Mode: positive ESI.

{"id": "S1", "pepmass": 611.5333, "z": "1+", "peakList": {"70.0651": [6, "C4H8N+"],"81.0698": 1,"83.0857": 1,"97.0750": 1,"97.1017": 1,"115.0861": [100, "C5H11N2O+"],"116.0702": [22, "C5H10NO2+"],"116.0884": 3,"121.1011": 1,"133.0966": [5, "C5H13N2O2+"],"141.0661": 2,"159.0760": 2,"237.2193": 1,"333.2902": 2,"351.3000": [5, "C21H39N2O2+"],"352.2849": [8, "C21H38NO3+"],"369.3093": 4,"370.3106": 1,"593.5214": 1,"611.5336": [100, "precursor"]}}
Result: Ion C36H71N2O5+, likely [M+H]+ of C36H70N2O5; structure open. tR 11.5 min.
Candidates for C36H70N2O5 [M+H]+, with the chance of each: CCCCCCCCCCCCCCCC(=O)OC(CCCCCCC)CCCCCCC(=O)NC(CCCN)C(=O)O (0.09); CCCCCCCCCCCCCCCC(=O)OC(CCCCCCCCCCCC)CC(=O)NC(CCCN)C(=O)O (in silico) (0.06); something else (0.85)

{"id": "S2", "pepmass": 611.5336, "z": "1+", "peakList": {"70.0650": [5, "C4H8N+"],"81.0694": 1,"95.0851": 1,"97.0758": 2,"97.0999": 1,"113.0700": 1,"115.0860": [89, "C5H11N2O+"],"116.0703": [21, "C5H10NO2+"],"133.0965": [4, "C5H13N2O2+"],"141.0656": 2,"159.0757": 2,"237.2195": 1,"333.2876": 1,"351.3002": [5, "C21H39N2O2+"],"352.2834": [7, "C21H38NO3+"],"353.2831": 1,"357.3143": 1,"369.3098": [5, "C21H41N2O3+"],"593.5200": 2,"611.5335": [100, "precursor"]}}
Result: Ion C36H71N2O5+, likely [M+H]+ of C36H70N2O5; structure open. Class: Carboxylic acids and derivatives. tR 11.5 min.
Candidates for C36H70N2O5 [M+H]+, with the chance of each: CCCCCCCCCCCCCCCC(=O)OC(CCCCCCC)CCCCCCC(=O)NC(CCCN)C(=O)O (0.09); CCCCCCCCCCCCCCCC(=O)OC(CCCCCCCCCCCC)CC(=O)NC(CCCN)C(=O)O (in silico) (0.06); something else (0.85)

{"id": "S3", "pepmass": 611.5328, "z": "1+", "peakList": {"70.0657": [9, "C4H8N+"],"81.0680": 1,"83.0853": 2,"95.0861": 2,"97.0753": 2,"97.1012": 2,"107.0895": 1,"109.1023": 1,"111.1164": 1,"115.0862": [100, "C5H11N2O+"],"116.0704": [23, "C5H10NO2+"],"121.0994": 1,"133.0971": [5, "C5H13N2O2+"],"141.0647": 1,"159.0763": 1,"333.2886": 1,"351.2996": 2,"352.2832": [6, "C21H38NO3+"],"369.3094": 4,"611.5332": [53, "precursor"]}}
Result: Ion C36H71N2O5+, likely [M+H]+ of C36H70N2O5; structure open. tR 11.5 min.
Candidates for C36H70N2O5 [M+H]+, with the chance of each: CCCCCCCCCCCCCCCC(=O)OC(CCCCCCC)CCCCCCC(=O)NC(CCCN)C(=O)O (0.09); CCCCCCCCCCCCCCCC(=O)OC(CCCCCCCCCCCC)CC(=O)NC(CCCN)C(=O)O (in silico) (0.06); something else (0.85)

{"id": "S4", "pepmass": 611.5336, "z": "1+", "peakList": {"70.0651": [7, "C4H8N+"],"81.0698": 1,"83.0848": 1,"95.0856": 2,"97.0764": 1,"97.1004": 1,"113.0709": 1,"115.0860": [100, "C5H11N2O+"],"116.0701": [23, "C5H10NO2+"],"133.0966": [5, "C5H13N2O2+"],"141.0656": 1,"159.0764": 2,"237.2187": 1,"333.2898": 1,"351.3001": [5, "C21H39N2O2+"],"352.2831": [8, "C21H38NO3+"],"369.3107": 3,"593.5233": 1,"611.5333": [98, "precursor"]}}
Result: Ion C36H71N2O5+, likely [M+H]+ of C36H70N2O5; structure open. Class: Carboxylic acids and derivatives. tR 11.5 min.
Candidates for C36H70N2O5 [M+H]+, with the chance of each: CCCCCCCCCCCCCCCC(=O)OC(CCCCCCC)CCCCCCC(=O)NC(CCCN)C(=O)O (0.09); CCCCCCCCCCCCCCCC(=O)OC(CCCCCCCCCCCC)CC(=O)NC(CCCN)C(=O)O (in silico) (0.06); something else (0.85)

{"id": "S5", "pepmass": 611.5338, "z": "1+", "peakList": {"70.0650": [13, "C4H8N+"],"81.0689": 1,"83.0867": 2,"89.0585": 1,"95.0855": 3,"97.0756": 2,"97.1010": 2,"109.1021": 2,"113.0713": 1,"115.0860": [100, "C5H11N2O+"],"116.0708": [20, "C5H10NO2+"],"121.1023": 2,"133.0967": [5, "C5H13N2O2+"],"141.0655": 3,"159.0760": 2,"333.2898": 2,"351.2990": 2,"352.2812": [5, "C21H38NO3+"],"353.2910": 1,"369.3113": 3,"370.3123": 1,"611.5330": [47, "precursor"]}}
Result: Ion C36H71N2O5+, likely [M+H]+ of C36H70N2O5; structure open. Class: Carboxylic acids and derivatives. tR 11.6 min.
Candidates for C36H70N2O5 [M+H]+, with the chance of each: CCCCCCCCCCCCCCCC(=O)OC(CCCCCCC)CCCCCCC(=O)NC(CCCN)C(=O)O (0.09); CCCCCCCCCCCCCCCC(=O)OC(CCCCCCCCCCCC)CC(=O)NC(CCCN)C(=O)O (in silico) (0.06); something else (0.85)

{"id": "S6", "pepmass": 546.4870, "z": "1+", "peakList": {"81.0713": [3, "C6H9+"],"95.0847": [11, "C7H11+"],"109.1007": [3, "C8H13+"],"121.1020": [2, "C9H13+"],"123.1158": [3, "C9H15+"],"135.1178": [2, "C10H15+"],"137.1325": [5, "C10H17+"],"147.1160": [2, "C11H15+"],"161.1169": [2, "C8H17O3+"],"322.2814": 2,"528.4797": [3, "C35H62NO2+ loss of H2O"],"529.4705": 2,"546.4850": [100, "precursor"]}}
Result: Ion formula probably C35H64NO3+. tR 11.4 min.

{"id": "S7", "pepmass": 611.5334, "z": "1+", "peakList": {"70.0656": [9, "C4H8N+"],"81.0702": 1,"83.0851": 1,"97.0759": 1,"97.1008": 2,"113.0704": 2,"115.0862": [100, "C5H11N2O+"],"116.0703": [22, "C5H10NO2+"],"116.0905": 2,"133.0964": [5, "C5H13N2O2+"],"141.0661": 1,"159.0765": 2,"333.2890": 2,"351.2997": 3,"352.2852": [7, "C21H38NO3+"],"353.2858": 1,"369.3120": 3,"593.5295": 1,"611.5340": [95, "precursor"]}}
Result: Ion C36H71N2O5+, likely [M+H]+ of C36H70N2O5; structure open. tR 11.5 min.
Candidates for C36H70N2O5 [M+H]+, with the chance of each: CCCCCCCCCCCCCCCC(=O)OC(CCCCCCC)CCCCCCC(=O)NC(CCCN)C(=O)O (0.09); CCCCCCCCCCCCCCCC(=O)OC(CCCCCCCCCCCC)CC(=O)NC(CCCN)C(=O)O (in silico) (0.06); something else (0.85)

{"id": "S8", "pepmass": 611.5342, "z": "1+", "peakList": {"70.0647": [10, "C4H8N+"],"81.0692": 1,"83.0849": 2,"95.0847": 1,"97.0749": 1,"111.1169": 1,"113.0691": 1,"114.0550": 1,"115.0860": [100, "C5H11N2O+"],"116.0705": [21, "C5H10NO2+"],"133.0970": [5, "C5H13N2O2+"],"141.0651": 1,"159.0760": 3,"237.2210": 3,"333.2881": 2,"351.2989": [4, "C21H39N2O2+"],"352.2864": [5, "C21H38NO3+"],"369.3089": 3,"387.3165": 1,"611.5339": [58, "precursor"]}}
Result: Ion C36H71N2O5+, likely [M+H]+ of C36H70N2O5; structure open. tR 11.5 min.
Candidates for C36H70N2O5 [M+H]+, with the chance of each: CCCCCCCCCCCCCCCC(=O)OC(CCCCCCC)CCCCCCC(=O)NC(CCCN)C(=O)O (0.09); CCCCCCCCCCCCCCCC(=O)OC(CCCCCCCCCCCC)CC(=O)NC(CCCN)C(=O)O (in silico) (0.06); something else (0.85)

{"id": "S9", "pepmass": 611.5338, "z": "1+", "peakList": {"70.0653": [13, "C4H8N+"],"81.0690": 2,"83.0852": 2,"89.0606": 2,"95.0856": 2,"113.0725": 2,"114.0461": 1,"115.0860": [100, "C5H11N2O+"],"116.0704": [22, "C5H10NO2+"],"124.0815": 1,"133.0956": [7, "C5H13N2O2+"],"159.0751": 2,"219.2163": 1,"333.2914": 1,"351.3005": 4,"352.2845": [4, "C21H38NO3+"],"593.5203": 2,"611.5327": [51, "precursor"]}}
Result: Ion C36H71N2O5+, likely [M+H]+ of C36H70N2O5; structure open. tR 11.6 min.
Candidates for C36H70N2O5 [M+H]+, with the chance of each: CCCCCCCCCCCCCCCC(=O)OC(CCCCCCC)CCCCCCC(=O)NC(CCCN)C(=O)O (0.09); CCCCCCCCCCCCCCCC(=O)OC(CCCCCCCCCCCC)CC(=O)NC(CCCN)C(=O)O (in silico) (0.06); something else (0.85)

{"id": "S10", "pepmass": 611.5341, "z": "1+", "peakList": {"70.0650": [5, "C4H8N+"],"95.0850": 1,"97.0759": 2,"97.1007": 2,"113.0707": 1,"115.0862": [100, "C5H11N2O+"],"116.0701": [27, "C5H10NO2+"],"133.0966": [6, "C5H13N2O2+"],"141.0656": 2,"159.0754": 3,"333.2887": 2,"351.2994": [6, "C21H39N2O2+"],"352.2839": [13, "C21H38NO3+"],"353.2875": 2,"369.3098": [5, "C21H41N2O3+"],"370.3108": 1,"593.5245": 2,"611.5338": [94, "precursor"]}}
Result: Ion C36H71N2O5+, likely [M+H]+ of C36H70N2O5; structure open. tR 11.4 min.
Candidates for C36H70N2O5 [M+H]+, with the chance of each: CCCCCCCCCCCCCC(CC(=O)NC(CCCN)C(=O)O)OC(=O)CCCCCCCCCCCC(C)C (in silico) (0.13); CCCCCCCCCCCCCCC(=O)OC(CCCCCCCCCCCCC)CC(=O)NC(CCCN)C(=O)O (in silico) (0.04); CC(C)CCCCCCCCCCCC(=O)OC(CCCCCCCCCCC(C)C)CC(=O)NC(CCCN)C(=O)O (in silico) (0.04); something else (0.79)

{"id": "S11", "pepmass": 611.5345, "z": "1+", "peakList": {"70.0651": [4, "C4H8N+"],"83.0862": 1,"95.0852": 2,"97.0757": 2,"97.1013": 1,"98.0600": 1,"109.1012": 1,"113.0711": 1,"114.0547": 1,"115.0863": [100, "C5H11N2O+"],"116.0703": [28, "C5H10NO2+"],"121.1012": 1,"133.0970": [6, "C5H13N2O2+"],"141.0663": 2,"159.0765": 3,"333.2890": 3,"351.2995": [5, "C21H39N2O2+"],"352.2838": [11, "C21H38NO3+"],"353.2872": 2,"369.3109": [4, "C21H41N2O3+"],"370.3120": 1,"593.5235": 2,"611.5345": [96, "precursor"]}}
Result: Ion C36H71N2O5+, likely [M+H]+ of C36H70N2O5; structure open. Class: Carboxylic acids and derivatives. tR 11.4 min.
Candidates for C36H70N2O5 [M+H]+, with the chance of each: CCCCCCCCCCCCCCCC(=O)OC(CCCCCCC)CCCCCCC(=O)NC(CCCN)C(=O)O (0.09); CCCCCCCCCCCCCCCC(=O)OC(CCCCCCCCCCCC)CC(=O)NC(CCCN)C(=O)O (in silico) (0.06); something else (0.85)

{"id": "S12", "pepmass": 611.5344, "z": "1+", "peakList": {"70.0652": [5, "C4H8N+"],"81.0692": 1,"95.0849": 2,"97.0757": 1,"97.1010": 2,"113.0703": 2,"115.0861": [100, "C5H11N2O+"],"116.0702": [25, "C5H10NO2+"],"121.1004": 1,"133.0963": [6, "C5H13N2O2+"],"141.0654": 1,"159.0758": 2,"333.2885": 2,"351.2984": [5, "C21H39N2O2+"],"352.2834": [11, "C21H38NO3+"],"369.3098": [5, "C21H41N2O3+"],"593.5242": 1,"611.5335": [89, "precursor"]}}
Result: Ion C36H71N2O5+, likely [M+H]+ of C36H70N2O5; structure open. Class: Carboxylic acids and derivatives. tR 11.4 min.
Candidates for C36H70N2O5 [M+H]+, with the chance of each: CCCCCCCCCCCCCC(CC(=O)NC(CCCN)C(=O)O)OC(=O)CCCCCCCCCCCC(C)C (in silico) (0.13); CCCCCCCCCCCCCCC(=O)OC(CCCCCCCCCCCCC)CC(=O)NC(CCCN)C(=O)O (in silico) (0.04); CC(C)CCCCCCCCCCCC(=O)OC(CCCCCCCCCCC(C)C)CC(=O)NC(CCCN)C(=O)O (in silico) (0.04); something else (0.79)

{"id": "S13", "pepmass": 611.5339, "z": "1+", "peakList": {"70.0651": [5, "C4H8N+"],"81.0700": 1,"95.0852": 1,"97.0754": 2,"97.1004": 2,"115.0864": [100, "C5H11N2O+"],"116.0702": [28, "C5H10NO2+"],"121.1011": 1,"133.0966": [5, "C5H13N2O2+"],"141.0662": 2,"159.0765": 2,"333.2900": 2,"351.3002": [6, "C21H39N2O2+"],"352.2838": [11, "C21H38NO3+"],"353.2863": 1,"369.3102": [4, "C21H41N2O3+"],"593.5244": 1,"611.5340": [90, "precursor"]}}
Result: Ion C36H71N2O5+, likely [M+H]+ of C36H70N2O5; structure open. tR 11.4 min.
Candidates for C36H70N2O5 [M+H]+, with the chance of each: CCCCCCCCCCCCCC(CC(=O)NC(CCCN)C(=O)O)OC(=O)CCCCCCCCCCCC(C)C (in silico) (0.13); CCCCCCCCCCCCCCC(=O)OC(CCCCCCCCCCCCC)CC(=O)NC(CCCN)C(=O)O (in silico) (0.04); CC(C)CCCCCCCCCCCC(=O)OC(CCCCCCCCCCC(C)C)CC(=O)NC(CCCN)C(=O)O (in silico) (0.04); something else (0.79)

{"id": "S14", "pepmass": 611.5340, "z": "1+", "peakList": {"70.0651": [6, "C4H8N+"],"83.0852": 1,"95.0847": 2,"97.0754": 2,"97.1009": 1,"98.0599": 1,"113.0714": 1,"115.0859": [100, "C5H11N2O+"],"116.0700": [28, "C5H10NO2+"],"133.0966": [6, "C5H13N2O2+"],"141.0647": 2,"159.0761": 2,"237.2194": 1,"333.2881": 2,"351.2987": [4, "C21H39N2O2+"],"352.2829": [11, "C21H38NO3+"],"353.2870": 1,"369.3094": [6, "C21H41N2O3+"],"593.5218": 2,"611.5337": [94, "precursor"]}}
Result: Ion C36H71N2O5+, likely [M+H]+ of C36H70N2O5; structure open. tR 11.4 min.
Candidates for C36H70N2O5 [M+H]+, with the chance of each: CCCCCCCCCCCCCCCC(=O)OC(CCCCCCC)CCCCCCC(=O)NC(CCCN)C(=O)O (0.09); CCCCCCCCCCCCCCCC(=O)OC(CCCCCCCCCCCC)CC(=O)NC(CCCN)C(=O)O (in silico) (0.06); something else (0.85)

{"id": "S15", "pepmass": 324.3245, "z": "1+", "peakList": {"55.0543": [2, "C4H7+"],"57.0699": [2, "C4H9+"],"74.0606": 1,"83.0837": 1,"88.0761": [3, "C4H10NO+"],"102.0928": 1,"242.2468": [38, "C15H32NO+ loss of C6H10"],"243.2513": 2,"246.1392": 1,"324.3246": [100, "precursor"]}}
Result: Ion C21H42NO+, likely [M+H]+ of C21H41NO; structure open. tR 11.5 min.
Candidates for C21H41NO [M+H]+, with the chance of each: CCCCCCCCCCCCCCC(=O)NC1CCCCC1 (in silico) (0.23); something else (0.77)

{"id": "S16", "pepmass": 611.5338, "z": "1+", "peakList": {"70.0647": [5, "C4H8N+"],"83.0852": 1,"95.0850": 1,"97.0750": 1,"113.0701": 1,"114.0531": 1,"115.0859": [100, "C5H11N2O+"],"116.0702": [24, "C5H10NO2+"],"133.0964": [5, "C5H13N2O2+"],"141.0652": 1,"159.0760": 2,"237.2205": 2,"333.2891": 2,"351.2986": [5, "C21H39N2O2+"],"352.2833": [8, "C21H38NO3+"],"353.2864": 1,"369.3091": [5, "C21H41N2O3+"],"593.5252": 1,"611.5330": [99, "precursor"]}}
Result: Ion C36H71N2O5+, likely [M+H]+ of C36H70N2O5; structure open. tR 11.5 min.
Candidates for C36H70N2O5 [M+H]+, with the chance of each: CCCCCCCCCCCCCCCC(=O)OC(CCCCCCC)CCCCCCC(=O)NC(CCCN)C(=O)O (0.09); CCCCCCCCCCCCCCCC(=O)OC(CCCCCCCCCCCC)CC(=O)NC(CCCN)C(=O)O (in silico) (0.06); something else (0.85)

{"id": "S17", "pepmass": 324.3241, "z": "1+", "peakList": {"55.0541": [2, "C4H7+"],"57.0696": 2,"71.0851": 1,"83.0849": 1,"88.0760": [3, "C4H10NO+"],"102.0921": 2,"242.2469": [44, "C15H32NO+ loss of C6H10"],"243.2489": 4,"244.2505": 1,"324.3249": [100, "precursor"]}}
Result: Ion C21H42NO+, likely [M+H]+ of C21H41NO; structure open. tR 11.5 min.
Candidates for C21H41NO [M+H]+, with the chance of each: CCCCCCCCCCCCCCC(=O)NC1CCCCC1 (in silico) (0.23); something else (0.77)

{"id": "S18", "pepmass": 611.5331, "z": "1+", "peakList": {"70.0649": [9, "C4H8N+"],"81.0704": 1,"83.0859": 2,"87.0924": 1,"95.0849": 1,"97.0763": 2,"115.0862": [100, "C5H11N2O+"],"116.0703": [15, "C5H10NO2+"],"116.0884": 2,"133.0968": [5, "C5H13N2O2+"],"141.0664": 1,"159.0755": 2,"351.2984": [4, "C21H39N2O2+"],"352.2845": [7, "C21H38NO3+"],"369.3119": 3,"611.5334": [68, "precursor"]}}
Result: Ion C36H71N2O5+, likely [M+H]+ of C36H70N2O5; structure open. tR 11.5 min.
Candidates for C36H70N2O5 [M+H]+, with the chance of each: CCCCCCCCCCCCCCCC(=O)OC(CCCCCCC)CCCCCCC(=O)NC(CCCN)C(=O)O (0.09); CCCCCCCCCCCCCCCC(=O)OC(CCCCCCCCCCCC)CC(=O)NC(CCCN)C(=O)O (in silico) (0.06); something else (0.85)

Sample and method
Sample origin: Streptomyces coelicolor
Acquired on: ESI-qQTOF Impact II
Study design: Streptomyces sp. BRA-346 produces epoxyketone peptide proteasome inhibitors at low yield. The epn/tmc gene cluster was cloned into the host Streptomyces coelicolor M1146, and extracts of the wild type, the recombinant and the host were compared by LC-MS/MS molecular networking.
Genotype: heterologous expression of epn/tmc cluster
Strain: M1146-epn/tmc
Method: positive mode LC-MS/MS
Medium: A1 medium
Extract: ethyl acetate crude extract
Project: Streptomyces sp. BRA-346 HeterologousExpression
